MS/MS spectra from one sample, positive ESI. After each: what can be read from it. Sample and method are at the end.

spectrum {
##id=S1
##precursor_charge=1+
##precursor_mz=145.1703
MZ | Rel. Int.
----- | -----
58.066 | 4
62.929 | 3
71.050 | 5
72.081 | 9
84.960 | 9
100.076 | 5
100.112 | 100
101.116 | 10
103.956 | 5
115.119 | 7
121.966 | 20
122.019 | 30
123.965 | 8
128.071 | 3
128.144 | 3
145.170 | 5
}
Peaks explained: 100.112 C6H14N+, 72.081 C4H10N+. Ion C8H21N2+, likely [M+H]+ of C8H20N2; structure open. Eluted at 2.5 min.

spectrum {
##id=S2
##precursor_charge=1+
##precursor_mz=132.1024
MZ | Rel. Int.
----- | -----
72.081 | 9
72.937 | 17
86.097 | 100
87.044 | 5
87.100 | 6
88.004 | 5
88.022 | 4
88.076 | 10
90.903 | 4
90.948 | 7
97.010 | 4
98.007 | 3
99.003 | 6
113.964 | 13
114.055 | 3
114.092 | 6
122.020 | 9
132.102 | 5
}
Assigned ions: 114.092 C6H12NO+, 88.076 C4H10NO+, 87.044 C4H7O2+, 86.097 C5H12N+, 72.081 C4H10N+. Ion C6H14NO2+, likely [M+H]+ of C6H13NO2; structure open. Eluted at 2.6 min.
Structure candidates for C6H13NO2 [M+H]+, most likely first: Leucine, CC(C)CC(N)C(=O)O, p=0.29 | Isoleucine, CCC(C)C(N)C(=O)O, p=0.12 | Norleucine, CCCCC(N)C(=O)O, p=0.05 | not listed, p=0.54

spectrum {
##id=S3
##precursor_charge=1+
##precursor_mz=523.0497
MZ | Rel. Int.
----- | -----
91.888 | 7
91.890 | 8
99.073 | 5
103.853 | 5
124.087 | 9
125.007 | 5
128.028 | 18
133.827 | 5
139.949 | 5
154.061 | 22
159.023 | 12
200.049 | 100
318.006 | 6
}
Unassigned. Eluted at 2.6 min.

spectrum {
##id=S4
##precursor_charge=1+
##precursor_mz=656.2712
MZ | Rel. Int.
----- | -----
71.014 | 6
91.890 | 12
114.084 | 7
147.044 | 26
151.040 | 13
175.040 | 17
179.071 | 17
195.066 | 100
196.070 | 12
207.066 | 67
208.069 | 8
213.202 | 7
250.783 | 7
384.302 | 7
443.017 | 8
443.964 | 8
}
Not annotated. Eluted at 3.3 min.

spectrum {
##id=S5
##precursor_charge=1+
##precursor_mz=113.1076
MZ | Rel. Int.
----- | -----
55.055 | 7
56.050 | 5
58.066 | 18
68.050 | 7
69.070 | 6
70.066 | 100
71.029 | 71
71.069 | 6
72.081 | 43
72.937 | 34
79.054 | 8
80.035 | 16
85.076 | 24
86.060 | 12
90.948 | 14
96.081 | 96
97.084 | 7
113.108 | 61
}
The ion is C6H13N2+. Eluted at 3.6 min.

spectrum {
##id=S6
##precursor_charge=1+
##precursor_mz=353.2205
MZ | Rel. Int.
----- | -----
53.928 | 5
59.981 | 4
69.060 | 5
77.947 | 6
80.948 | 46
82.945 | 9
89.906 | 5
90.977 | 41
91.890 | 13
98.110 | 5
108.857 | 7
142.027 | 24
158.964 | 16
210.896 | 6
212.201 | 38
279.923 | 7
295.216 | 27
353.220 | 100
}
Unassigned. Eluted at 3.7 min.

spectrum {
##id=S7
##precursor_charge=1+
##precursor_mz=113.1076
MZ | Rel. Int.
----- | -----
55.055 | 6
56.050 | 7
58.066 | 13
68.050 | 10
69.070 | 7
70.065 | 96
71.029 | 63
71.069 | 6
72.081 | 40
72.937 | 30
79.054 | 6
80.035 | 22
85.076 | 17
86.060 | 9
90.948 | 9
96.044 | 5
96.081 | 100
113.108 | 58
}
Assigned ions: 96.081 C6H10N+, 85.076 C4H9N2+, 72.081 C4H10N+, 70.065 C4H8N+. The ion is C6H13N2+. Eluted at 3.7 min.

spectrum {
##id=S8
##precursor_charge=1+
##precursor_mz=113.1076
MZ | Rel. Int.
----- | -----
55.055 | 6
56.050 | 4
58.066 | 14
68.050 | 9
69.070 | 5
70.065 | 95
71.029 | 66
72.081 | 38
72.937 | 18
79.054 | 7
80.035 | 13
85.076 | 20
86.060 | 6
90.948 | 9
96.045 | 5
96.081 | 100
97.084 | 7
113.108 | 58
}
Fragment formulas: 96.081 C6H10N+, 70.065 C4H8N+. The ion is C6H13N2+. Eluted at 3.9 min.

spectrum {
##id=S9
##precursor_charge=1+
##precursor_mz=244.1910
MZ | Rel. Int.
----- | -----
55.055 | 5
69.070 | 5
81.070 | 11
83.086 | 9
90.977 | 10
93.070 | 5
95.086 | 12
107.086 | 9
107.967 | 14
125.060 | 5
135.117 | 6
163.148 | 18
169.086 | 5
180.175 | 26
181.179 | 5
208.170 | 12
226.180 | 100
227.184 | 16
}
Peaks explained: 226.180 C13H24NO2+, 180.175 C12H22N+, 163.148 C12H19+. Ion C13H26NO3+, likely [M+H]+ of C13H25NO3; structure open. Eluted at 4.0 min.
Structure candidates for C13H25NO3 [M+H]+, most likely first: 13-amino-13-oxotridecanoic acid, NC(=O)CCCCCCCCCCCC(=O)O (in silico), p=0.21 | not listed, p=0.79

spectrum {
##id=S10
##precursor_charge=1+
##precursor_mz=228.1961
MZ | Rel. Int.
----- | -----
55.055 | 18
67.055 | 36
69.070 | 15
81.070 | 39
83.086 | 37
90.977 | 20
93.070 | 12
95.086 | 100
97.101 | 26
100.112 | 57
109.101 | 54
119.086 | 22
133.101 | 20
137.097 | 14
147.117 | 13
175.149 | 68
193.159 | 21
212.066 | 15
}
Fragments: 175.149 C13H19+, 95.086 C7H11+. The ion is C13H26NO2+. Eluted at 4.0 min.

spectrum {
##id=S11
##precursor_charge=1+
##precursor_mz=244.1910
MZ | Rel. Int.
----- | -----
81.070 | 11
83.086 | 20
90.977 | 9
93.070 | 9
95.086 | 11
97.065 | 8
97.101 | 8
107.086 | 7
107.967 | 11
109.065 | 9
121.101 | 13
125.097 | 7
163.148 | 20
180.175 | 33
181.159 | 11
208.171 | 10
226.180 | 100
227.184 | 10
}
Fragment formulas: 226.180 C13H24NO2+, 180.175 C12H22N+, 163.148 C12H19+, 121.101 C9H13+, 95.086 C7H11+, 83.086 C6H11+. Ion C13H26NO3+, likely [M+H]+ of C13H25NO3; structure open. Likely class: Fatty Acyls. Eluted at 4.1 min.
Structure candidates for C13H25NO3 [M+H]+, most likely first: 13-amino-13-oxotridecanoic acid, NC(=O)CCCCCCCCCCCC(=O)O (in silico), p=0.21 | not listed, p=0.79

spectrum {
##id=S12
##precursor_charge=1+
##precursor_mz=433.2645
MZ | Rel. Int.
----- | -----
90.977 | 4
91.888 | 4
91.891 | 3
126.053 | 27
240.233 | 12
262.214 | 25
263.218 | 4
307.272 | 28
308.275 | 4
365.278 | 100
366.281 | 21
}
Unknown. Eluted at 4.2 min.

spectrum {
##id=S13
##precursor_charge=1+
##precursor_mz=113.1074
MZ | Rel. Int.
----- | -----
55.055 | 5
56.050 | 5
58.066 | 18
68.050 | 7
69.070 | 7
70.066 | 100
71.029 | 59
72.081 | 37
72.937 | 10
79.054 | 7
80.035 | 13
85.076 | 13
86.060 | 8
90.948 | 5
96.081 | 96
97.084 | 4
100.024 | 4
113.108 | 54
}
Assigned ions: 96.081 C6H10N+, 72.081 C4H10N+, 70.066 C4H8N+. The ion is C6H13N2+. Eluted at 4.3 min.

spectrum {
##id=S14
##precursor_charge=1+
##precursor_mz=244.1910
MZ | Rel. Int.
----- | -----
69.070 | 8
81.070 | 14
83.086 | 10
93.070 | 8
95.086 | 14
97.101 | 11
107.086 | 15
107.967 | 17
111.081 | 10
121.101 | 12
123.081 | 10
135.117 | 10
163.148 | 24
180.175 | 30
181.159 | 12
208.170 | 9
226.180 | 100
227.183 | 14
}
Peaks explained: 226.180 C13H24NO2+, 180.175 C12H22N+, 163.148 C12H19+, 107.086 C8H11+, 95.086 C7H11+, 81.070 C6H9+. Ion C13H26NO3+, likely [M+H]+ of C13H25NO3; structure open. Eluted at 4.3 min.
Structure candidates for C13H25NO3 [M+H]+, most likely first: 13-amino-13-oxotridecanoic acid, NC(=O)CCCCCCCCCCCC(=O)O (in silico), p=0.13 | N-Undecanoylglycine, CCCCCCCCCCC(=O)NCC(=O)O, p=0.05 | not listed, p=0.82

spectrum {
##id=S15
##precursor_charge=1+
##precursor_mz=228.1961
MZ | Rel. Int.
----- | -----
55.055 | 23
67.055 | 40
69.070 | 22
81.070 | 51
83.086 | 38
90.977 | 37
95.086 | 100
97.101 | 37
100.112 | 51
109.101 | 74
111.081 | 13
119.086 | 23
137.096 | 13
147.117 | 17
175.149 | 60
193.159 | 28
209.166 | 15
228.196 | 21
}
Main product ions: 175.149 C13H19+, 109.101 C8H13+, 95.086 C7H11+, 81.070 C6H9+. The ion is C13H26NO2+. Eluted at 4.4 min.

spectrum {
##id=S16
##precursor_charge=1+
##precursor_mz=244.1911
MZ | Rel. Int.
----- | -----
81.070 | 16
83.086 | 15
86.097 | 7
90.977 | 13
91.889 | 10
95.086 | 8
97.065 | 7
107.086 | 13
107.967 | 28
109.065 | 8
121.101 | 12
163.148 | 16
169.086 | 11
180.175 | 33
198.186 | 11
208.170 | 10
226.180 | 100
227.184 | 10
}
Assigned ions: 226.180 C13H24NO2+, 180.175 C12H22N+, 81.070 C6H9+. Ion C13H26NO3+, likely [M+H]+ of C13H25NO3; structure open. Eluted at 4.5 min.
Structure candidates for C13H25NO3 [M+H]+, most likely first: 13-amino-13-oxotridecanoic acid, NC(=O)CCCCCCCCCCCC(=O)O (in silico), p=0.13 | N-Undecanoylglycine, CCCCCCCCCCC(=O)NCC(=O)O, p=0.05 | not listed, p=0.82

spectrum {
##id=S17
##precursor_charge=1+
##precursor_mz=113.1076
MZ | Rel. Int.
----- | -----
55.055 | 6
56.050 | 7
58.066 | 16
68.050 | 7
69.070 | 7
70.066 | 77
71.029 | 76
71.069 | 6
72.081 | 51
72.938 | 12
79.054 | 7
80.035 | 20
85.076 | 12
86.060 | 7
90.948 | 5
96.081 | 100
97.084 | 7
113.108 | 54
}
Main product ions: 96.081 C6H10N+, 72.081 C4H10N+, 70.066 C4H8N+, 58.066 C3H8N+. The ion is C6H13N2+. Eluted at 4.7 min.

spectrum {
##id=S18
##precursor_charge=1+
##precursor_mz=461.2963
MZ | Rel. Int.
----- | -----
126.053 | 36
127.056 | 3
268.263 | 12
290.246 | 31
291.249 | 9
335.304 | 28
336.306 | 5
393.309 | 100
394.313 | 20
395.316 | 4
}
Unassigned. Eluted at 4.7 min.

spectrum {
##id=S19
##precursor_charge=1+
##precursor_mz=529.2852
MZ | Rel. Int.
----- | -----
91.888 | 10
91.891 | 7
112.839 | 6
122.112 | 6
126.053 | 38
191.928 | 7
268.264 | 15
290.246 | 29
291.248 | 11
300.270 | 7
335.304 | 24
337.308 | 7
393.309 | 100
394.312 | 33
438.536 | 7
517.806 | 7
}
No annotation. Eluted at 4.7 min.

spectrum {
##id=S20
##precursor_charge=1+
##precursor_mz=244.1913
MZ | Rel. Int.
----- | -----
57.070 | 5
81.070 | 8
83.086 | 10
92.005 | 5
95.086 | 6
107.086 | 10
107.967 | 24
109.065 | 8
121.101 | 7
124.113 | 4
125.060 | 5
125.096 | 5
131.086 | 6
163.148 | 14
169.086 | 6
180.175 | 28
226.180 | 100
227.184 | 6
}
Fragments: 226.180 C13H24NO2+, 180.175 C12H22N+, 163.148 C12H19+. Ion C13H26NO3+, likely [M+H]+ of C13H25NO3; structure open. Likely class: Fatty Acyls. Eluted at 4.7 min.
Structure candidates for C13H25NO3 [M+H]+, most likely first: 13-amino-13-oxotridecanoic acid, NC(=O)CCCCCCCCCCCC(=O)O (in silico), p=0.13 | N-Undecanoylglycine, CCCCCCCCCCC(=O)NCC(=O)O, p=0.05 | not listed, p=0.82

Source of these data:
Species: Homo sapiens
MS platform: Q Exactive
Study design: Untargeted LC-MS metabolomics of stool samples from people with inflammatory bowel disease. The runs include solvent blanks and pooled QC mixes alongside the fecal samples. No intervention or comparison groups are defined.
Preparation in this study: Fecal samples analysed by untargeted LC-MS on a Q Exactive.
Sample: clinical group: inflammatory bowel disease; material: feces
Project: IBD Stool Samples Metabolomics
Tags: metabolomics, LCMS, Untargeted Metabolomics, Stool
